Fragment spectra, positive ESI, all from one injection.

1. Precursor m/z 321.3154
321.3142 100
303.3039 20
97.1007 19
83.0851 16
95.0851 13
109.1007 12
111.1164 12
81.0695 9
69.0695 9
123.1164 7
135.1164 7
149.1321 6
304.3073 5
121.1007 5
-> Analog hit: FA 18:1 | [M+H-H2O]+ | delta +56.0626 | +C4H8. 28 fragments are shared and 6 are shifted. Ion formula C22H41O+. Probably C4H8 more (longer chain); the site is not known. The formula is firmer than the structure. It comes off at 11.5 min.
Peak assignments: 69.0695 C5H9+; 81.0695 C6H9+; 83.0851 C6H11+; 95.0851 C7H11+; 97.1007 C7H13+; 109.1007 C8H13+; 111.1164 C8H15+; 121.1007 C9H13+; 123.1164 C9H15+ (C13H26O lost); 135.1164 C10H15+ (C12H26O lost); 149.1321 C11H17+ (C11H24O lost); 303.3039 C22H39+ (H2O lost); 321.3142 precursor

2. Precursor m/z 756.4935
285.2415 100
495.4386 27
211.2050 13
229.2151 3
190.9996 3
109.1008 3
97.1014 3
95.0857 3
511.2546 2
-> sulfoquinovosyldiacylglycerol; SQDG 14:0_14:0; C37H70O12S; [M+NH4]+. It comes off at 12.2 min.
Peak assignments: 211.2050 C14H27O+; 285.2415 C17H33O3+; 495.4386 C31H59O4+

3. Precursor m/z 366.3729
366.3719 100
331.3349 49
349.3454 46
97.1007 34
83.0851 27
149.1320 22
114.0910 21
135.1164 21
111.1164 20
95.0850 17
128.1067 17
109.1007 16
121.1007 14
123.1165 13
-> Likely formula C24H47NO ([M+H]+, ion C24H48NO+). Likely class: Fatty Acyls. Estimated probability 0.97. It comes off at 12.2 min.
Peak assignments: 83.0851 C6H11+; 95.0850 C7H11+; 97.1007 C7H13+; 109.1007 C8H13+; 111.1164 C8H15+; 114.0910 C6H12NO+; 121.1007 C9H13+; 123.1165 C9H15+; 128.1067 C7H14NO+; 135.1164 C10H15+; 149.1320 C11H17+; 331.3349 C24H43+ (H2O + NH3 lost); 349.3454 C24H45O+ (NH3 lost); 366.3719 precursor

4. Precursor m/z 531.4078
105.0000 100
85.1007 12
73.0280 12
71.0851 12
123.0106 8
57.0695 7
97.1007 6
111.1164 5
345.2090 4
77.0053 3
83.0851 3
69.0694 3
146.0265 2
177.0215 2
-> Level 3: C30H58O5S | [M+H]+ | C(CCCCCCCC)CCCOC(=O)CCSCCC(=O)OCCCCCCC(O)CCCCC or isomer The spectrum does not place double bonds or branches. Class: Organic acids and derivatives > Carboxylic acids and derivatives. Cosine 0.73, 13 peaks. It comes off at 12.3 min.
Peak assignments: 71.0851 C5H11+; 73.0280 C3H5O2+; 77.0053 C2H5OS+; 83.0851 C6H11+; 85.1007 C6H13+; 97.1007 C7H13+; 105.0000 C3H5O2S+; 111.1164 C8H15+; 123.0106 C3H7O3S+; 177.0215 C6H9O4S+; 345.2090 C18H33O4S+ (C12H26O lost)

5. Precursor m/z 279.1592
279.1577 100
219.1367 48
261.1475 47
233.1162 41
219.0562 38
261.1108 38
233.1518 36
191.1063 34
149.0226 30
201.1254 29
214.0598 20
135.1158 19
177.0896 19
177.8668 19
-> The ion is C16H23O4+. Estimated probability 1.00. It comes off at 14.8 min.
Peak assignments: 135.1158 C10H15+ (C6H8O4 lost); 149.0226 C8H5O3+ (C8H18O lost); 177.0896 C11H13O2+ (C5H10O2 lost); 191.1063 C12H15O2+ (C4H8O2 lost); 219.1367 C14H19O2+ (C2H4O2 lost); 233.1162 C14H17O3+ (C2H6O lost); 233.1518 C15H21O2+ (CH2O2 lost); 261.1475 C16H21O3+ (H2O lost); 279.1577 precursor
Ranked candidates for C16H22O4 [M+H]+: C=C1C(O)C2OC23CC2CC(C)(C(=O)OC)CC2C13C (0.06); 3-(2-adamantylidene)-4-ethoxy-4-oxobutanoic acid, CCOC(=O)C(CC(=O)O)=C1C2CC3CC(C2)CC1C3 (0.04); COC(=O)C12OC1(C)C13CCC(C)C1CCC3(C)C2=O (in silico) (0.03); not listed (0.87)

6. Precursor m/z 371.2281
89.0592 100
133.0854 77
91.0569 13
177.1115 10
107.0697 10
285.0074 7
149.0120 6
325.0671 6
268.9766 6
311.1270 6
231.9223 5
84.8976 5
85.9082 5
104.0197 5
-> Octaethylene glycol, OCCOCCOCCOCCOCCOCCOCCOCCO or a close isomer (C16H34O9, [M+H]+). Likely class: Organooxygen compounds. Estimated probability 0.91. It comes off at 15.0 min.
Peak assignments: 89.0592 C4H9O2+; 107.0697 C4H11O3+; 133.0854 C6H13O3+; 177.1115 C8H17O4+ (C8H18O5 lost)
Ranked candidates for C16H34O9 [M+H]+: Octaethylene glycol, OCCOCCOCCOCCOCCOCCOCCOCCO (0.45); not listed (0.55)

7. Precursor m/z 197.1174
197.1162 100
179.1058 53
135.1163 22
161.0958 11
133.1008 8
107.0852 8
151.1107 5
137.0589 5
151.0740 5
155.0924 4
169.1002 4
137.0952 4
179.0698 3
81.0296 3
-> Formula C11H16O3, ion [M+H]+. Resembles Loliolide (CC1(C)CC(O)CC2(C)OC(=O)C=C12) but not peak for peak; possibly an isomer. Compound class: Organoheterocyclic compounds > Benzofurans. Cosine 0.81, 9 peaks. It comes off at 15.1 min.
Peak assignments: 107.0852 C8H11+ (C3H6O3 lost); 133.1008 C10H13+ (CH2O2 + H2O lost); 135.1163 C10H15+ (CH2O3 lost); 137.0589 C8H9O2+ (C3H8O lost); 137.0952 C9H13O+ (C2H4O2 lost); 151.0740 C9H11O2+ (C2H6O lost); 151.1107 C10H15O+ (CH2O2 lost); 161.0958 C11H13O+ (2 H2O lost); 179.1058 C11H15O2+ (H2O lost); 197.1162 precursor

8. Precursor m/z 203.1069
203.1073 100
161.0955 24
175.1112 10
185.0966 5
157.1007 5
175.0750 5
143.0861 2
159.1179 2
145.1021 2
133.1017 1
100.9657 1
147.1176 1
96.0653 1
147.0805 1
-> The ion is C13H15O2+. This ion alone may not settle the call. Estimated probability 0.97. It comes off at 15.1 min.
Peak assignments: 147.0805 C10H11O+ (C3H4O lost); 157.1007 C12H13+ (CH2O2 lost); 161.0955 C11H13O+ (C2H2O lost); 175.0750 C11H11O2+ (C2H4 lost); 175.1112 C12H15O+ (CO lost); 203.1073 precursor

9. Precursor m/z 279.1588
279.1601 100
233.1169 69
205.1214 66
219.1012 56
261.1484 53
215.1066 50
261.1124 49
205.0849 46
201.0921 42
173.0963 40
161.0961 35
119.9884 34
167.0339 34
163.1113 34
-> The ion is C16H23O4+. Estimated probability 0.99. It comes off at 15.9 min.
Peak assignments: 161.0961 C11H13O+ (C5H10O3 lost); 163.1113 C11H15O+ (C5H8O3 lost); 167.0339 C8H7O4+ (C8H16 lost); 173.0963 C12H13O+ (C4H10O3 lost); 205.0849 C12H13O3+ (C4H10O lost); 205.1214 C13H17O2+ (C3H6O2 lost); 215.1066 C14H15O2+ (C2H8O2 lost); 219.1012 C13H15O3+ (C3H8O lost); 233.1169 C14H17O3+ (C2H6O lost); 261.1484 C16H21O3+ (H2O lost); 279.1601 precursor

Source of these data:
Source given for the study: environmental samples
Instrument: LTQ Orbitrap Elite
Setting: surf zone
Method: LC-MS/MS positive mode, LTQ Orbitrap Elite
Material: seawater or river water
Extract: PPL solid-phase extraction
Latitude and longitude as deposited: 32.63 N, 117.14 W
Study: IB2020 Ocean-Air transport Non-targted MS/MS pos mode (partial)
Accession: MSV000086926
